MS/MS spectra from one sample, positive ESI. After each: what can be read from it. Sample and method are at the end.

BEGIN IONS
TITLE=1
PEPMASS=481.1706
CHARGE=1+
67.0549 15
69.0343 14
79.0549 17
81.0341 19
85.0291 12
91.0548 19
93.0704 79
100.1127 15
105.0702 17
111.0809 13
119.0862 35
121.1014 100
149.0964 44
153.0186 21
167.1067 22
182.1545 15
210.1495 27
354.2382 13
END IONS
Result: Formula only (level 4): ion C23H29O11+; adduct uncertain. CE 27.5.
Peaks:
- m/z 167.1067 C10H15O2+
- m/z 153.0186 C7H5O4+
- m/z 149.0964 C10H13O+
- m/z 121.1014 C9H13+
- m/z 119.0862 C9H11+
- m/z 111.0809 C7H11O+
- m/z 105.0702 C8H9+
- m/z 93.0704 C7H9+
- m/z 91.0548 C7H7+
- m/z 85.0291 C4H5O2+
- m/z 81.0341 C5H5O+
- m/z 79.0549 C6H7+
- m/z 69.0343 C4H5O+
- m/z 67.0549 C5H7+

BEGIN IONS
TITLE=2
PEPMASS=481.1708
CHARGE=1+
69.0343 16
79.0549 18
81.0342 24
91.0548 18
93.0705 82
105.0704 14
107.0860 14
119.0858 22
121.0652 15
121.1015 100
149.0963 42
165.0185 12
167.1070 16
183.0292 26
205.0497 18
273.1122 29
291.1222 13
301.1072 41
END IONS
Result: Ion C23H29O11+; neutral C23H28O11, RDBE 10; structure open. CE 27.5.
Peaks:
- m/z 301.1072 C17H17O5+
- m/z 291.1222 C16H19O5+
- m/z 273.1122 C16H17O4+
- m/z 205.0497 C11H9O4+
- m/z 183.0292 C8H7O5+
- m/z 167.1070 C10H15O2+
- m/z 165.0185 C8H5O4+
- m/z 149.0963 C10H13O+
- m/z 121.1015 C9H13+
- m/z 121.0652 C8H9O+
- m/z 119.0858 C9H11+
- m/z 107.0860 C8H11+
- m/z 105.0704 C8H9+
- m/z 93.0705 C7H9+
- m/z 91.0548 C7H7+
- m/z 81.0342 C5H5O+
- m/z 79.0549 C6H7+
- m/z 69.0343 C4H5O+

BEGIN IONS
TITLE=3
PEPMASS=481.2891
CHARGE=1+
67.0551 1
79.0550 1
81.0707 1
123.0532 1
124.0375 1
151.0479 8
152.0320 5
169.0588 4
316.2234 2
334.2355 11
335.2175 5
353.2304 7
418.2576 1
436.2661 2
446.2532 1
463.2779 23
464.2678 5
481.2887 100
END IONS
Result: C23H42N2NaO7+; most likely C23H42N2O7 as [M+Na]+. No structure assigned. Likely class: Carboxylic acids and derivatives. CE 27.5.
Peaks:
- m/z 481.2887 precursor
- m/z 463.2779 C23H40N2NaO6+
- m/z 353.2304 C18H34NaO5+
- m/z 335.2175 C15H31N2O6+
- m/z 334.2355 C18H33NNaO3+
- m/z 169.0588 C5H10N2NaO3+
- m/z 152.0320 C5H7NNaO3+
- m/z 151.0479 C5H8N2NaO2+
- m/z 124.0375 C4H7NNaO2+
- m/z 123.0532 C4H8N2NaO+
- m/z 81.0707 C6H9+

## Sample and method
Source given for the study: Persicaria chinensis
Acquired on: Q Exactive
Study: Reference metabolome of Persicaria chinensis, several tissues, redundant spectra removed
